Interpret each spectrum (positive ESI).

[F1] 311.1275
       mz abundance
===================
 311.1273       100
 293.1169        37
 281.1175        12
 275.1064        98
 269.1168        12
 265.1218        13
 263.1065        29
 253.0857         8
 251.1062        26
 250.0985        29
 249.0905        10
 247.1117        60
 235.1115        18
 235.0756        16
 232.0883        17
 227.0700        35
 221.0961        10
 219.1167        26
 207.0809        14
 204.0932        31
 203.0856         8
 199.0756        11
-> Ion formula C19H19O4+; adduct and structure open. Confidence 1.00. CE 27.5.
Annotated peaks: 199.0756 C13H11O2+ (loss of C6H8O2); 203.0856 C16H11+ (loss of C3H8O4); 204.0932 C16H12+•; 207.0809 C15H11O+ (loss of C4H8O3); 219.1167 C17H15+ (loss of C2H4O4); 221.0961 C16H13O+ (loss of C3H6O3); 227.0700 C14H11O3+ (loss of C5H8O); 232.0883 C17H12O+•; 235.0756 C16H11O2+ (loss of C3H8O2); 235.1115 C17H15O+ (loss of C2H4O3); 247.1117 C18H15O+ (loss of CH2O2 + H2O); 249.0905 C17H13O2+ (loss of C2H6O2); 250.0985 C17H14O2+•; 251.1062 C17H15O2+ (loss of C2H4O2); 253.0857 C16H13O3+ (loss of C3H6O); 263.1065 C18H15O2+ (loss of CH4O2); 265.1218 C18H17O2+ (loss of CH2O2); 269.1168 C17H17O3+ (loss of C2H2O); 275.1064 C19H15O2+ (loss of 2 H2O); 281.1175 C18H17O3+ (loss of CH2O); 293.1169 C19H17O3+ (loss of H2O); 311.1273 C19H19O4+ (precursor)

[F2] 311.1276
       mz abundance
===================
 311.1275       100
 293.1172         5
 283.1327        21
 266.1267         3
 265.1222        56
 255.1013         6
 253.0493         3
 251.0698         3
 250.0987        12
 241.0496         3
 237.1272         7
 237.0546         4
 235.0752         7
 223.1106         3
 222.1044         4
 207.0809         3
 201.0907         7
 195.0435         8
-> Ion formula C19H19O4+; adduct and structure open. Confidence 1.00. CE 27.5.
Annotated peaks: 195.0435 C13H7O2+ (loss of C6H12O2); 201.0907 C13H13O2+ (loss of C6H6O2); 207.0809 C15H11O+ (loss of C4H8O3); 235.0752 C16H11O2+ (loss of C3H8O2); 237.0546 C15H9O3+ (loss of C4H10O); 237.1272 C17H17O+ (loss of C2H2O3); 241.0496 C14H9O4+ (loss of C5H10); 250.0987 C17H14O2+•; 251.0698 C16H11O3+ (loss of C3H8O); 253.0493 C15H9O4+ (loss of C4H10); 255.1013 C16H15O3+ (loss of C3H4O); 265.1222 C18H17O2+ (loss of CH2O2); 283.1327 C18H19O3+ (loss of CO); 293.1172 C19H17O3+ (loss of H2O); 311.1275 C19H19O4+ (precursor)

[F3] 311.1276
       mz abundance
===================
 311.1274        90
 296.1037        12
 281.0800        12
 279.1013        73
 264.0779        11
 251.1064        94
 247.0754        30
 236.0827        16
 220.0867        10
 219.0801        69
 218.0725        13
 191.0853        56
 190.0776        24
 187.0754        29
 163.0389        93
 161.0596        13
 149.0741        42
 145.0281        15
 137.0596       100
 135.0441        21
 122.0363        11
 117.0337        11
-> Formula only (level 4): ion C19H19O4+; adduct uncertain. CE 27.5.
Annotated peaks: 117.0337 C8H5O+ (loss of C11H14O3); 122.0363 C7H6O2+•; 135.0441 C8H7O2+ (loss of C11H12O2); 137.0596 C8H9O2+ (loss of C11H10O2); 145.0281 C9H5O2+ (loss of C10H14O2); 161.0596 C10H9O2+ (loss of C9H10O2); 163.0389 C9H7O3+ (loss of C10H12O); 187.0754 C12H11O2+ (loss of C7H8O2); 190.0776 C15H10+•; 191.0853 C15H11+ (loss of C4H8O4); 218.0725 C16H10O+•; 219.0801 C16H11O+ (loss of C3H8O3); 236.0827 C16H12O2+•; 247.0754 C17H11O2+ (loss of C2H8O2); 251.1064 C17H15O2+ (loss of C2H4O2); 264.0779 C17H12O3+•; 279.1013 C18H15O3+ (loss of CH4O); 296.1037 C18H16O4+•; 311.1274 C19H19O4+ (precursor)

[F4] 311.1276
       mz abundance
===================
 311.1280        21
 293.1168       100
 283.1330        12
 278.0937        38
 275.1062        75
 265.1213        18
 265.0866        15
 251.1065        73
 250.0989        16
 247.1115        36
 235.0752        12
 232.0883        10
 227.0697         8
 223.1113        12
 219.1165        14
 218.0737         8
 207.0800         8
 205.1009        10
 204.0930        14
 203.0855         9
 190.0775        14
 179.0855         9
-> Ion formula C19H19O4+; adduct and structure open. Confidence 1.00. CE 27.5.
Annotated peaks: 179.0855 C14H11+ (loss of C5H8O4); 190.0775 C15H10+•; 203.0855 C16H11+ (loss of C3H8O4); 204.0930 C16H12+•; 205.1009 C16H13+ (loss of C3H6O4); 207.0800 C15H11O+ (loss of C4H8O3); 219.1165 C17H15+ (loss of C2H4O4); 223.1113 C16H15O+ (loss of C3H4O3); 227.0697 C14H11O3+ (loss of C5H8O); 235.0752 C16H11O2+ (loss of C3H8O2); 247.1115 C18H15O+ (loss of CH2O2 + H2O); 250.0989 C17H14O2+•; 251.1065 C17H15O2+ (loss of C2H4O2); 265.0866 C17H13O3+ (loss of C2H6O); 275.1062 C19H15O2+ (loss of 2 H2O); 278.0937 C18H14O3+•; 283.1330 C18H19O3+ (loss of CO); 293.1168 C19H17O3+ (loss of H2O); 311.1280 C19H19O4+ (precursor)

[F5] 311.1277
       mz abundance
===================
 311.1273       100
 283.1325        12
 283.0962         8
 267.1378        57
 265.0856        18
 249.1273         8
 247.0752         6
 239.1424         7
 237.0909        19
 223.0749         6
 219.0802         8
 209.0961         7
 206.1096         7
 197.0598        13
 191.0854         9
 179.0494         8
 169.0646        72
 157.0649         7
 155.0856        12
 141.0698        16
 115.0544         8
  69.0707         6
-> Ion formula C19H19O4+; adduct and structure open. Confidence 0.99. CE 27.5.
Annotated peaks: 69.0707 C5H9+; 115.0544 C9H7+ (loss of C10H12O4); 141.0698 C11H9+ (loss of C8H10O4); 155.0856 C12H11+ (loss of C7H8O4); 157.0649 C11H9O+ (loss of C8H10O3); 169.0646 C12H9O+ (loss of C7H10O3); 179.0494 C13H7O+ (loss of C6H12O3); 191.0854 C15H11+ (loss of C4H8O4); 197.0598 C13H9O2+ (loss of C6H10O2); 206.1096 C16H14+•; 209.0961 C15H13O+ (loss of C4H6O3); 219.0802 C16H11O+ (loss of C3H8O3); 223.0749 C15H11O2+ (loss of C4H8O2); 237.0909 C16H13O2+ (loss of C3H6O2); 239.1424 C17H19O+ (loss of C2O3); 247.0752 C17H11O2+ (loss of C2H8O2); 249.1273 C18H17O+ (loss of CH2O3); 265.0856 C17H13O3+ (loss of C2H6O); 267.1378 C18H19O2+ (loss of CO2); 283.0962 C17H15O4+ (loss of C2H4); 283.1325 C18H19O3+ (loss of CO); 311.1273 C19H19O4+ (precursor)
